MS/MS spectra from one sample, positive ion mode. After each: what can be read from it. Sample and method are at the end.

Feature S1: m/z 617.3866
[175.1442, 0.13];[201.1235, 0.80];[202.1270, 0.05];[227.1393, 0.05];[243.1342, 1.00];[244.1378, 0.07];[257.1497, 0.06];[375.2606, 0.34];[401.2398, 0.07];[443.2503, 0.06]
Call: Level 3: related to the [M+H]+ ion of deferoxamine, CC(=O)N(O)CCCCCNC(=O)CCC(=O)N(O)CCCCCNC(=O)CCC(=O)N(O)CCCCCN, with +C3H4O (+56.0262 Da). 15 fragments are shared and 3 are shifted. Formula C28H52N6O9, [M+H]+. Treat the relationship as a lead only. RT = 3.2 min.
Assigned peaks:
- m/z 175.1442 C8H19N2O2+
- m/z 201.1235 C9H17N2O3+
- m/z 243.1342 C11H19N2O4+
- m/z 257.1497 C12H21N2O4+
- m/z 375.2606 C17H35N4O5+
- m/z 401.2398 C18H33N4O6+
- m/z 443.2503 C20H35N4O7+

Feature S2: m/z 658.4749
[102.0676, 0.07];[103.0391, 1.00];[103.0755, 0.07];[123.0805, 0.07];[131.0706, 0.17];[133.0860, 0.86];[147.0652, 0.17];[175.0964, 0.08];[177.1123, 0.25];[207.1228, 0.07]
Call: Ion C32H68NO12+, likely [M+NH4]+ of C32H64O12; structure open. Class: Carboxylic acids and derivatives. RT = 7.8 min.
Assigned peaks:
- m/z 103.0391 C4H7O3+
- m/z 103.0755 C5H11O2+
- m/z 123.0805 C8H11O+
- m/z 131.0706 C6H11O3+
- m/z 133.0860 C6H13O3+
- m/z 147.0652 C6H11O4+
- m/z 175.0964 C8H15O4+
- m/z 177.1123 C8H17O4+
- m/z 207.1228 C9H19O5+
Candidates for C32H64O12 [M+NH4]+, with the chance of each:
- CCCCCCCCCCCCOCCOCCOCCOCCOCCOCCOCCOCCOCCOCC(=O)O 16%
- CCCCCCCCOCCOCCOCCOCCOCCOCCOCCOCCOCCOCC(=O)OC(C)(C)C 13%
- CCCCCCCCCCCCOC(=O)COCCOCCOCCOCCOCCOCCOCCOCCOCCO (in silico) 4%
- something else 67%

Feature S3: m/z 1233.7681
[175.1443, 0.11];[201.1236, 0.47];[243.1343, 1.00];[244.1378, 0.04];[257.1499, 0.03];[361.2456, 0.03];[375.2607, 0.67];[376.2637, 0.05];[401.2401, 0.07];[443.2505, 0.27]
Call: Ion C56H105N12O18+, likely [2M+H]+ of C28H52N6O9; structure open. Class: Fatty Acyls. Another ion of the same compound would help confirm this. RT = 3.1 min.
Assigned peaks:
- m/z 175.1443 C8H19N2O2+
- m/z 201.1236 C9H17N2O3+
- m/z 243.1343 C11H19N2O4+

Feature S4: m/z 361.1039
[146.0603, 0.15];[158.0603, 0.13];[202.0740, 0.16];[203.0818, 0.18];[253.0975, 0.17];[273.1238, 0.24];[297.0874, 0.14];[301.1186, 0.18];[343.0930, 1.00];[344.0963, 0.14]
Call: Composition C17H17N2O7+; not identified further. RT = 3.5 min.
Assigned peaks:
- m/z 146.0603 C9H8NO+
- m/z 158.0603 C10H8NO+
- m/z 202.0740 C11H10N2O2+•
- m/z 203.0818 C11H11N2O2+
- m/z 253.0975 C15H13N2O2+
- m/z 273.1238 C15H17N2O3+
- m/z 297.0874 C16H13N2O4+
- m/z 343.0930 C17H15N2O6+

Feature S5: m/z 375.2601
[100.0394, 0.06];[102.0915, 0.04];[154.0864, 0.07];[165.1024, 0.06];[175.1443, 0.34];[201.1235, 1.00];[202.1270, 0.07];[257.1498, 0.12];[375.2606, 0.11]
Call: Ion C17H35N4O5+, likely [M+H]+ of C17H34N4O5; structure open. RT = 3.1 min.
Assigned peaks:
- m/z 100.0394 C4H6NO2+
- m/z 102.0915 C5H12NO+
- m/z 154.0864 C8H12NO2+
- m/z 165.1024 C9H13N2O+
- m/z 175.1443 C8H19N2O2+
- m/z 201.1235 C9H17N2O3+
- m/z 257.1498 C12H21N2O4+
- m/z 375.2606 precursor
Candidates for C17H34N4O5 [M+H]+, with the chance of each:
- CCC(=O)N(O)CCCCCNC(=O)CCC(=O)N(O)CCCCCN (in silico) 19%
- something else 81%

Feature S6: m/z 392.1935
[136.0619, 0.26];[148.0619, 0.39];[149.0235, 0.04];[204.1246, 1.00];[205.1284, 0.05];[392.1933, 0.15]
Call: Ion C18H26N5O5+, likely [M+H]+ of C18H25N5O5; structure open. RT = 3.9 min.
Assigned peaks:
- m/z 136.0619 C5H6N5+
- m/z 148.0619 C6H6N5+
- m/z 149.0235 C8H5O3+
- m/z 204.1246 C10H14N5+
- m/z 392.1933 precursor

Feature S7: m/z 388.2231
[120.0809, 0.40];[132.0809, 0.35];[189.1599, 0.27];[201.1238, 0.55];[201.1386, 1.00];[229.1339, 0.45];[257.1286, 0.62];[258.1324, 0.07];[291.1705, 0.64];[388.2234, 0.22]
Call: Ion C21H30N3O4+, likely [M+H]+ of C21H29N3O4; structure open. Class: Carboxylic acids and derivatives. RT = 3.4 min.
Assigned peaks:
- m/z 120.0809 C8H10N+
- m/z 132.0809 C9H10N+
- m/z 189.1599 C9H21N2O2+
- m/z 201.1238 C9H17N2O3+
- m/z 201.1386 C13H17N2+
- m/z 229.1339 C14H17N2O+
- m/z 257.1286 C15H17N2O2+
- m/z 291.1705 C16H23N2O3+
- m/z 388.2234 precursor

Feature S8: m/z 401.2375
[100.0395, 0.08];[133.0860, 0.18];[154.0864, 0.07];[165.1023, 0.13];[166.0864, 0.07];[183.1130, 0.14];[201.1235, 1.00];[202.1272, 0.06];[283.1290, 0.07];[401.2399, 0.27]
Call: Composition C18H33N4O6+; not identified further. Class: Macrolactams. RT = 3.3 min.
Assigned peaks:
- m/z 100.0395 C4H6NO2+
- m/z 133.0860 C6H13O3+
- m/z 154.0864 C8H12NO2+
- m/z 165.1023 C9H13N2O+
- m/z 166.0864 C9H12NO2+
- m/z 183.1130 C9H15N2O2+
- m/z 201.1235 C9H17N2O3+
- m/z 283.1290 C13H19N2O5+
- m/z 401.2399 precursor

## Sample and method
Species: Flavobacterium sp. CF108
Mass spectrometer: Q Exactive
Study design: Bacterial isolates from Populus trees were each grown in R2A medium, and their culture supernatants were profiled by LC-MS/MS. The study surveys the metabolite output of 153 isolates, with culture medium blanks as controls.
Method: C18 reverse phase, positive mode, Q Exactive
Medium: R2A
Extract: methanol-water (1:1)
Material: culture supernatant
Strain: Flavobacterium sp. CF108
Title: Populus trees 153 microbial isolates
Tags: Populus tree, Plant-microbiome
